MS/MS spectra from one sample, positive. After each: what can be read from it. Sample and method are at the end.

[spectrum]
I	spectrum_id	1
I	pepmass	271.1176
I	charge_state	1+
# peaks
81.0699 [6](C6H9+ loss of C7H10O6)  95.0856 [8](C7H11+ loss of C6H8O6)
97.0647 [6](C6H9O+ loss of C7H10O5)  99.0804 [11](C6H11O+ loss of C7H8O5)
107.0854 [6](C8H11+ loss of C5H8O6)  109.0649 [5](C7H9O+ loss of C6H10O5)
109.1012 [8](C8H13+ loss of C5H6O6)  117.0909 [5](C6H13O2+ loss of C7H6O4)
121.1010 [8](C9H13+ loss of C4H6O6)  123.0801 [8]
123.1170 [5](C9H15+ loss of C4H4O6)  133.1011 [5](C10H13+ loss of C3H6O6)
135.1167 [5](C10H15+ loss of C3H4O6)  137.0235 [5](C7H5O3+ loss of C6H14O3)
137.0960 [5](C9H13O+ loss of C4H6O5)  147.1166 [5](C11H15+ loss of C2H4O6)
149.1324 [8](C11H17+ loss of C2H2O6)  155.0338 [15](C7H7O4+ loss of C6H12O2)
165.0909 [8](C10H13O2+ loss of C3H6O4)  169.0856 [7](C9H13O3+ loss of C4H6O3)
179.0702 [50](C10H11O3+ loss of C3H8O3)  193.0861 [10](C11H13O3+ loss of C2H6O3)
197.0443 [10](C9H9O5+ loss of C4H10O)  197.0806 [100](C10H13O4+ loss of C3H6O2)
207.1379 [5]  207.1744 [5]
211.0962 [17](C11H15O4+ loss of C2H4O2)  213.1485 [5]
215.0551 [19](C9H11O6+ loss of C4H8)  225.1478 [5]
235.1330 [5]  235.1690 [6]
239.1269 [8]  253.1434 [8]
253.1799 [5]  254.1465 [6]
Result: C13H19O6+; most likely C13H18O6 as [M+H]+. No structure assigned. Elutes at 8.1 min.

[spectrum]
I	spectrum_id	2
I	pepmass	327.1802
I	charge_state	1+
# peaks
97.0648 [25](C6H9O+)  111.0803 [4](C7H11O+)
119.0856 [5](C9H11+)  123.0804 [5]
137.0959 [5](C9H13O+ loss of C8H14O5)  151.0390 [7](C8H7O3+ loss of C9H20O3)
153.0908 [7](C9H13O2+ loss of C8H14O4)  155.0701 [12](C8H11O3+ loss of C9H16O3)
161.0960 [4](C11H13O+ loss of C6H14O5)  165.0911 [10](C10H13O2+ loss of C7H14O4)
169.0495 [7](C8H9O4+ loss of C9H18O2)  179.1065 [19](C11H15O2+ loss of C6H12O4)
189.0909 [6]  193.0858 [4](C11H13O3+ loss of C6H14O3)
195.1013 [7](C11H15O3+ loss of C6H12O3)  197.1534 [10](C12H21O2+ loss of C5H6O4)
207.1015 [100](C12H15O3+ loss of C5H12O3)  209.1537 [5](C13H21O2+ loss of C4H6O4)
211.1327 [21](C12H19O3+ loss of C5H8O3)  225.1121 [33](C12H17O4+ loss of C5H10O2)
235.0964 [34]  245.1532 [6](C16H21O2+ loss of CH6O4)
253.1070 [71](C13H17O5+ loss of C4H10O)  263.1642 [27](C16H23O3+ loss of CH2O2 + H2O)
271.1176 [13](C13H19O6+ loss of C4H8)  281.1746 [18](C16H25O4+ loss of CH2O2)
291.1591 [35](C17H23O4+ loss of 2 H2O)  309.1696 [23](C17H25O5+ loss of H2O)
327.1808 [23](C17H27O6+ precursor)
Result: Composition C17H27O6+; not identified further. Elutes at 8.0 min.

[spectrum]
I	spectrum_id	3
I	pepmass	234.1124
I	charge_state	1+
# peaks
100.0391 [15](C4H6NO2+ loss of C9H10O)  107.0492 [9](C7H7O+ loss of C6H9NO2)
117.0697 [9](C9H9+ loss of C4H7NO3)  133.0643 [4]
135.0803 [72](C9H11O+ loss of C4H5NO2)  145.0645 [12](C10H9O+ loss of C3H7NO2)
145.1012 [15](C11H13+ loss of C2H3NO3)  147.0804 [22](C10H11O+ loss of C3H5NO2)
155.0853 [11](C12H11+ loss of CH5NO3)  161.0960 [39](C11H13O+ loss of C2H3NO2)
173.0960 [100](C12H13O+ loss of CH3NO2)  234.1122 [92](C13H16NO3+ precursor)
Result: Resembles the [M+H]+ spectrum of Metaxalone (Cc1cc(C)cc(OCC2CNC(=O)O2)c1, m/z 222.1125); the precursor differs by +C. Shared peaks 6, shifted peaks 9. Formula C13H15NO3, [M+H]+. Treat the relationship as a lead only. Elutes at 8.1 min.

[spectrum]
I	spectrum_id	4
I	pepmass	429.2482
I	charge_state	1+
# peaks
153.0545 [5](C8H9O3+)  181.0493 [13](C9H9O4+)
191.1065 [7](C12H15O2+)  209.1171 [53](C12H17O3+)
219.1015 [5](C13H15O3+)  237.1120 [100](C13H17O4+ loss of C9H20O4)
265.1797 [4](C16H25O3+ loss of C6H12O5)  293.1744 [32](C17H25O4+ loss of C5H12O4)
355.1749 [9](C18H27O7+ loss of C4H10O)  411.2374 [34](C22H35O7+ loss of H2O)
Result: Composition C22H37O8+; not identified further. Elutes at 8.2 min.

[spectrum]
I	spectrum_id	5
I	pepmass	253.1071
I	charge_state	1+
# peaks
119.0855 [6](C9H11+ loss of C4H6O5)  121.1011 [5](C9H13+ loss of C4H4O5)
123.0804 [4]  133.1010 [10](C10H13+ loss of C3H4O5)
135.1167 [5](C10H15+ loss of C3H2O5)  147.0441 [5](C9H7O2+ loss of C4H10O3)
147.0802 [6](C10H11O+ loss of C3H6O4)  149.0961 [35](C10H13O+ loss of C3H4O4)
161.0960 [30](C11H13O+ loss of C2H4O4)  163.0755 [6](C10H11O2+ loss of C3H6O3)
163.1116 [32](C11H15O+ loss of C2H2O4)  165.0545 [5](C9H9O3+ loss of C4H8O2)
175.0754 [8](C11H11O2+ loss of C2H6O3)  181.0444 [4]
189.0909 [42](C12H13O2+ loss of CH2O2 + H2O)  191.1064 [18](C12H15O2+ loss of CH2O3)
197.0805 [7](C10H13O4+ loss of C3H4O)  207.1016 [31](C12H15O3+ loss of CH2O2)
207.1373 [8]  217.0858 [8](C13H13O3+ loss of 2 H2O)
235.0964 [100](C13H15O4+ loss of H2O)  253.1066 [9](C13H17O5+ precursor)
Result: C13H17O5+; most likely C13H16O5 as [M+H]+. No structure assigned. Elutes at 8.2 min.

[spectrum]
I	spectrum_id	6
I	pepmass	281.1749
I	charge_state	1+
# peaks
119.0857 [5](C9H11+ loss of C7H14O4)  123.0804 [6]
133.1011 [11](C10H13+ loss of C6H12O4)  137.0959 [7](C9H13O+ loss of C7H12O3)
151.1118 [9](C10H15O+ loss of C6H10O3)  161.0962 [8](C11H13O+ loss of C5H12O3)
165.0910 [10](C10H13O2+ loss of C6H12O2)  175.1122 [6](C12H15O+ loss of C4H10O3)
177.1277 [5](C12H17O+ loss of C4H8O3)  179.1066 [91](C11H15O2+ loss of C5H10O2)
193.1588 [4](C13H21O+ loss of C3H4O3)  207.1020 [12](C12H15O3+ loss of C4H10O)
235.1693 [100](C15H23O2+ loss of CH2O2)  263.1642 [21](C16H23O3+ loss of H2O)
281.1743 [39](C16H25O4+ precursor)
Result: Composition C16H25O4+; not identified further. Elutes at 7.9 min.

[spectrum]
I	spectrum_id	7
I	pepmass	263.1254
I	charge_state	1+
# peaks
121.1010 [8](C9H13+ loss of C4H7NaO4)  123.0803 [3]
157.1223 [73](C9H17O2+ loss of C4H3NaO2)  201.1632 [3]
217.1224 [5]  263.1254 [100](C13H20NaO4+ precursor)
Result: Composition C13H20NaO4+; not identified further. Another ion of the same compound would help confirm this. Elutes at 8.0 min.

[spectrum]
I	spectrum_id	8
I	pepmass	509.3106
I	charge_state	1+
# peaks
181.0856 [15](C10H13O3+)  199.0962 [50](C10H15O4+)
209.1540 [8](C13H21O2+)  237.1481 [12](C14H21O3+)
255.1590 [100](C14H23O4+)
Result: C28H45O8+: either [2M+H]+ of C14H22O4, whose ion is the main fragment, or one molecule of that size. Elutes at 8.2 min.

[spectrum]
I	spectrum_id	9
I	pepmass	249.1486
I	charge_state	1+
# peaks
84.9597 [6]  107.0855 [10](C8H11+ loss of C7H10O3)
111.0440 [54](C6H7O2+ loss of C9H14O)  121.1011 [11](C9H13+ loss of C6H8O3)
123.0803 [71]  143.9968 [5]
147.1167 [7](C11H15+ loss of C4H6O3)  161.1324 [8](C12H17+ loss of C3H4O3)
187.1480 [100](C14H19+ loss of CH2O3)  189.1275 [6](C13H17O+ loss of C2H4O2)
207.1380 [10](C13H19O2+ loss of C2H2O)  231.1381 [7](C15H19O2+ loss of H2O)
249.1481 [32](C15H21O3+ precursor)
Result: Composition C15H21O3+; not identified further. Elutes at 8.3 min.

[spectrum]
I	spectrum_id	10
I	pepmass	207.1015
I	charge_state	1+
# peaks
81.0700 [8](C6H9+ loss of C6H6O3)  85.0284 [17](C4H5O2+ loss of C8H10O)
93.0697 [7](C7H9+ loss of C5H6O3)  95.0489 [21](C6H7O+ loss of C6H8O2)
95.0854 [9](C7H11+ loss of C5H4O3)  97.9912 [27]
105.0697 [12](C8H9+ loss of C4H6O3)  107.0855 [14](C8H11+ loss of C4H4O3)
109.0648 [11](C7H9O+ loss of C5H6O2)  109.1012 [17](C8H13+ loss of C4H2O3)
116.0015 [13]  119.0854 [88](C9H11+ loss of C3H4O3)
123.0801 [6]  123.1169 [9](C9H15+ loss of C3O3)
130.0463 [7]  133.1011 [23](C10H13+ loss of C2H2O3)
137.0959 [69](C9H13O+ loss of C3H2O2)  139.0178 [9]
143.0356 [11]  147.1166 [8]
149.0964 [5](C10H13O+ loss of C2H2O2)  151.0388 [17](C8H7O3+ loss of C4H8)
151.1117 [37](C10H15O+ loss of C2O2)  152.0417 [14]
161.0963 [23](C11H13O+ loss of CH2O2)  161.1326 [8]
164.0596 [7]  165.0909 [45](C10H13O2+ loss of C2H2O)
165.1273 [5]  166.0512 [19]
175.0572 [11]  175.0753 [15](C11H11O2+ loss of CH4O)
179.1065 [100](C11H15O2+ loss of CO)  189.0905 [8](C12H13O2+ loss of H2O)
193.0858 [58](C11H13O3+ loss of CH2)  207.1014 [61](C12H15O3+ precursor)
Result: Composition C12H15O3+; not identified further. Elutes at 7.9 min.

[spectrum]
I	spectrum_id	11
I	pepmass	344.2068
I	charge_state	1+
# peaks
97.0648 [6](C6H9O+)  163.1116 [4](C11H15O+ loss of C6H15NO5)
179.1066 [10](C11H15O2+ loss of C6H15NO4)  201.1635 [5](C15H21+ loss of C2H9NO6)
207.1016 [5]  219.1743 [21](C15H23O+ loss of C2H7NO5)
235.0963 [5]  235.1693 [8](C15H23O2+ loss of C2H7NO4)
245.1536 [7](C16H21O2+ loss of CH9NO4)  263.1641 [100](C16H23O3+ loss of CH7NO3)
291.1590 [95](C17H23O4+ loss of 2 H2O + NH3)  309.1695 [50](C17H25O5+ loss of H2O + NH3)
Result: C17H30NO6+; most likely C17H26O6 as [M+NH4]+. No structure assigned. Elutes at 8.1 min.

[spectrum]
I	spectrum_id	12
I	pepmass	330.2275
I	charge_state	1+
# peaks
95.0857 [13](C7H11+)  97.0649 [12](C6H9O+)
107.0855 [11](C8H11+)  109.0650 [18](C7H9O+)
109.1011 [14](C8H13+)  111.0806 [11](C7H11O+)
113.0597 [15](C6H9O2+)  121.1011 [22](C9H13+)
123.0806 [37]  123.1167 [9](C9H15+)
125.0962 [8](C8H13O+)  127.0751 [10](C7H11O2+)
133.1012 [9](C10H13+ loss of C7H19NO5)  139.0749 [11](C8H11O2+ loss of C9H21NO3)
141.0912 [12](C8H13O2+ loss of C9H19NO3)  147.1164 [19](C11H15+ loss of C6H17NO5)
155.0703 [7](C8H11O3+ loss of C9H21NO2)  165.0910 [31](C10H13O2+ loss of C7H19NO3)
165.1275 [55](C11H17O+ loss of C6H15NO4)  169.0858 [26](C9H13O3+ loss of C8H19NO2)
179.1070 [12](C11H15O2+ loss of C6H17NO3)  183.0653 [14]
193.1223 [18]  195.1015 [10]
211.0969 [17]  211.1325 [52](C12H19O3+ loss of C5H13NO2)
221.1530 [9](C14H21O2+ loss of C3H11NO3)  249.1483 [22](C15H21O3+ loss of C2H11NO2)
249.1852 [18](C16H25O2+ loss of CH7NO3)  267.1598 [14](C15H23O4+ loss of C2H9NO)
267.1953 [96](C16H27O3+ loss of CH5NO2)  277.1801 [36](C17H25O3+ loss of 2 H2O + NH3)
289.1072 [9]  289.1410 [22]
295.1538 [28]  295.1905 [100](C17H27O4+ loss of H2O + NH3)
Result: C17H32NO5+; most likely C17H28O5 as [M+NH4]+. No structure assigned. Elutes at 8.0 min.

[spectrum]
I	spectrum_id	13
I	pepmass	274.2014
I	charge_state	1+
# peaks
81.0703 [6](C6H9+ loss of C8H19NO4)  85.0649 [27](C5H9O+ loss of C9H19NO3)
93.0700 [16](C7H9+ loss of C7H19NO4)  95.0855 [16](C7H11+ loss of C7H17NO4)
97.0649 [14](C6H9O+ loss of C8H19NO3)  97.1011 [10](C7H13+ loss of C7H15NO4)
99.0442 [7](C5H7O2+ loss of C9H21NO2)  99.0804 [60](C6H11O+ loss of C8H17NO3)
101.0597 [15](C5H9O2+ loss of C9H19NO2)  107.0859 [5](C8H11+ loss of C6H17NO4)
109.0655 [4](C7H9O+ loss of C7H19NO3)  109.1015 [6](C8H13+ loss of C6H15NO4)
119.0858 [5](C9H11+ loss of C5H17NO4)  121.1012 [100](C9H13+ loss of C5H15NO4)
123.0802 [8]  123.1166 [9](C9H15+ loss of C5H13NO4)
125.0961 [23](C8H13O+ loss of C6H15NO3)  127.1115 [10](C8H15O+ loss of C6H13NO3)
139.1117 [24](C9H15O+ loss of C5H13NO3)  143.1066 [16](C8H15O2+ loss of C6H13NO2)
147.1177 [5](C11H15+ loss of C3H13NO4)  174.1000 [7]
175.1490 [4](C13H19+ loss of CH9NO4)  193.1588 [10](C13H21O+ loss of CH7NO3)
214.1317 [5]  215.1070 [18]
221.1537 [8](C14H21O2+ loss of 2 H2O + NH3)  223.1699 [7]
233.1181 [8]  257.1747 [18](C14H25O4+ loss of NH3)
Result: Composition C14H28NO4+; not identified further. Elutes at 7.9 min.

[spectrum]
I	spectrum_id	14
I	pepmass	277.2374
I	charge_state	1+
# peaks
81.0703 [5](C6H9+ loss of C9H24O4)  83.0856 [48](C6H11+ loss of C9H22O4)
89.0597 [91]  95.0855 [9](C7H11+ loss of C8H22O4)
97.1012 [71](C7H13+ loss of C8H20O4)  107.0702 [100](C4H11O3+ loss of C11H22O)
109.0650 [4](C7H9O+ loss of C8H24O3)  109.1013 [5](C8H13+ loss of C7H20O4)
111.1167 [16](C8H15+ loss of C7H18O4)  119.0855 [4](C9H11+ loss of C6H22O4)
123.0804 [12]  130.0867 [5]
149.0965 [4]  161.0963 [6]
165.0700 [14]  165.0918 [5]
173.1333 [5]  189.0918 [5]
201.1270 [6]  203.1059 [6]
213.1281 [5]  217.1226 [8]
219.1385 [14]  231.1380 [20]
235.1335 [6]  236.0980 [7]
249.1840 [4]  259.0961 [8]
259.1324 [8]  259.1690 [12]
277.2375 [28](C15H33O4+ precursor)
Result: C15H33O4+; most likely C15H32O4 as [M+H]+. No structure assigned. Elutes at 8.0 min.
Ranked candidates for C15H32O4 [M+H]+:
  1-[2-(2-hydroxyethoxy)ethoxy]undecan-2-ol, CCCCCCCCCC(O)COCCOCCO, p=0.09
  OCCCCCCCCCCCOCCOCCO (in silico), p=0.05
  something else, p=0.86

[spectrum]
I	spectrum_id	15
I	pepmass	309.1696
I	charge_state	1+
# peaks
97.0648 [14](C6H9O+)  107.0855 [5](C8H11+)
119.0854 [5](C9H11+ loss of C8H14O5)  121.1012 [6](C9H13+ loss of C8H12O5)
123.0803 [4]  133.1010 [7](C10H13+ loss of C7H12O5)
135.0803 [7](C9H11O+ loss of C8H14O4)  137.1324 [7]
145.1011 [8](C11H13+ loss of C6H12O5)  149.0960 [7](C10H13O+ loss of C7H12O4)
151.0388 [5]  161.0960 [15](C11H13O+ loss of C6H12O4)
163.1117 [9](C11H15O+ loss of C6H10O4)  165.0909 [9](C10H13O2+ loss of C7H12O3)
177.0910 [7](C11H13O2+ loss of C6H12O3)  179.1065 [17](C11H15O2+ loss of C6H10O3)
189.0909 [12](C12H13O2+ loss of C5H12O3)  201.1636 [8]
207.1015 [22](C12H15O3+ loss of C5H10O2)  217.1586 [6](C15H21O+ loss of C2H4O4)
219.1743 [30]  235.0965 [12]
235.1692 [23](C15H23O2+ loss of C2H2O3)  245.1535 [15](C16H21O2+ loss of CH2O2 + H2O)
253.1073 [5]  263.1640 [100](C16H23O3+ loss of CH2O2)
273.1481 [4](C17H21O3+ loss of 2 H2O)  291.1589 [36](C17H23O4+ loss of H2O)
309.1686 [10](C17H25O5+ precursor)
Result: Level 3: related to the [M+H-H2O]+ ion of artemisinin, CC1CCC2C(C)C(=O)OC3OC4(C)CCC1C32OO4, with +C2H4O (+44.0262 Da). (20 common, 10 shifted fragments) Ion formula C17H25O5+. The scaffold is a hypothesis. May be an in-source fragment of scan 11. Elutes at 8.1 min.

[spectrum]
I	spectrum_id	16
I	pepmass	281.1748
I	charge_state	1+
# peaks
95.0858 [10](C7H11+ loss of C9H14O4)  97.0648 [9](C6H9O+ loss of C10H16O3)
107.0855 [12](C8H11+ loss of C8H14O4)  109.0649 [12](C7H9O+ loss of C9H16O3)
109.1012 [19](C8H13+ loss of C8H12O4)  111.0807 [9](C7H11O+ loss of C9H14O3)
119.0856 [10](C9H11+ loss of C7H14O4)  121.1008 [13](C9H13+ loss of C7H12O4)
123.0438 [7]  123.0803 [12]
133.1010 [12](C10H13+ loss of C6H12O4)  135.1171 [6](C10H15+ loss of C6H10O4)
137.0960 [83](C9H13O+ loss of C7H12O3)  149.0960 [13](C10H13O+ loss of C6H12O3)
151.1115 [7](C10H15O+ loss of C6H10O3)  161.0959 [12](C11H13O+ loss of C5H12O3)
163.1117 [8](C11H15O+ loss of C5H10O3)  165.0910 [34](C10H13O2+ loss of C6H12O2)
175.1121 [8](C12H15O+ loss of C4H10O3)  179.1067 [41](C11H15O2+ loss of C5H10O2)
183.1383 [23]  189.0913 [7]
189.1640 [11](C14H21+ loss of C2H4O4)  191.1070 [6](C12H15O2+ loss of C4H10O2)
193.1223 [7](C12H17O2+ loss of C4H8O2)  203.1432 [17](C14H19O+ loss of C2H6O3)
207.1023 [14](C12H15O3+ loss of C4H10O)  217.1588 [24](C15H21O+ loss of CH2O2 + H2O)
221.1178 [12]  221.1529 [15](C14H21O2+ loss of C2H4O2)
225.1122 [8]  225.1485 [6]
235.1693 [29](C15H23O2+ loss of CH2O2)  245.1535 [44](C16H21O2+ loss of 2 H2O)
263.1643 [86](C16H23O3+ loss of H2O)  281.1745 [100](C16H25O4+ precursor)
Result: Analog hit: artemisinin | CC1CCC2C(C)C(=O)OC3OC4(C)CCC1C32OO4 | [M+H-H2O]+ | delta +16.0313 | +CH4. 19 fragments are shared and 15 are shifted. Ion formula C16H25O4+. The link is tentative. Elutes at 8.3 min.

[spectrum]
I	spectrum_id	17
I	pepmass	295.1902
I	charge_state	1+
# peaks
93.0699 [15](C7H9+)  95.0856 [17](C7H11+)
97.0648 [14](C6H9O+ loss of C11H18O3)  99.0440 [13](C5H7O2+ loss of C12H20O2)
107.0855 [21](C8H11+ loss of C9H16O4)  109.0647 [31](C7H9O+ loss of C10H18O3)
109.1012 [18](C8H13+ loss of C9H14O4)  119.0853 [25](C9H11+ loss of C8H16O4)
121.1011 [26](C9H13+ loss of C8H14O4)  123.0804 [71]
133.1008 [29](C10H13+ loss of C7H14O4)  137.0596 [26](C8H9O2+ loss of C9H18O2)
137.0960 [18](C9H13O+ loss of C8H14O3)  147.1171 [14](C11H15+ loss of C6H12O4)
149.0962 [25](C10H13O+ loss of C7H14O3)  161.0962 [25](C11H13O+ loss of C6H14O3)
165.1273 [38](C11H17O+ loss of C6H10O3)  173.1324 [18](C13H17+ loss of C4H10O4)
175.1120 [25](C12H15O+ loss of C5H12O3)  179.1065 [39](C11H15O2+ loss of C6H12O2)
191.0700 [16]  193.0856 [14](C11H13O3+ loss of C6H14O)
193.1224 [23](C12H17O2+ loss of C5H10O2)  201.1273 [16](C14H17O+ loss of C3H10O3)
203.1066 [21]  219.0651 [19]
219.1385 [28](C14H19O2+ loss of C3H8O2)  221.1171 [53](C13H17O3+ loss of C4H10O)
231.1745 [13](C16H23O+ loss of CH2O2 + H2O)  237.0762 [20]
239.1279 [39](C13H19O4+ loss of C4H8)  249.1846 [55](C16H25O2+ loss of CH2O2)
259.1693 [26](C17H23O2+ loss of 2 H2O)  277.1441 [35]
277.1790 [100](C17H25O3+ loss of H2O)  295.1886 [98](C17H27O4+ precursor)
Result: C17H27O4+; most likely C17H26O4 as [M+H]+. No structure assigned. Elutes at 8.2 min.

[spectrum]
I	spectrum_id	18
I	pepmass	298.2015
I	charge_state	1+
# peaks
151.1115 [6](C10H15O+ loss of C6H13NO3)  155.1068 [4](C9H15O2+ loss of C7H13NO2)
161.0961 [4](C11H13O+ loss of C5H15NO3)  179.1066 [45](C11H15O2+ loss of C5H13NO2)
235.1693 [100](C15H23O2+ loss of CH5NO2)  242.1106 [7]
253.1434 [11](C14H21O4+ loss of C2H7N)  263.1641 [6](C16H23O3+ loss of H2O + NH3)
281.1750 [4](C16H25O4+ loss of NH3)
Result: C16H28NO4+; most likely C16H24O4 as [M+NH4]+. No structure assigned. Elutes at 7.9 min.

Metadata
Instrument: Q Exactive
Study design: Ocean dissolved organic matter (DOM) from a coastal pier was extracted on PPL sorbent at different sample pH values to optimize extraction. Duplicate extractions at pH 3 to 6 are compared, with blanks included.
Run details: run type: blank
Title: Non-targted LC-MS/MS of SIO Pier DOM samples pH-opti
Keywords: DOM, non-targted metabolomics, San Diego, Ocean
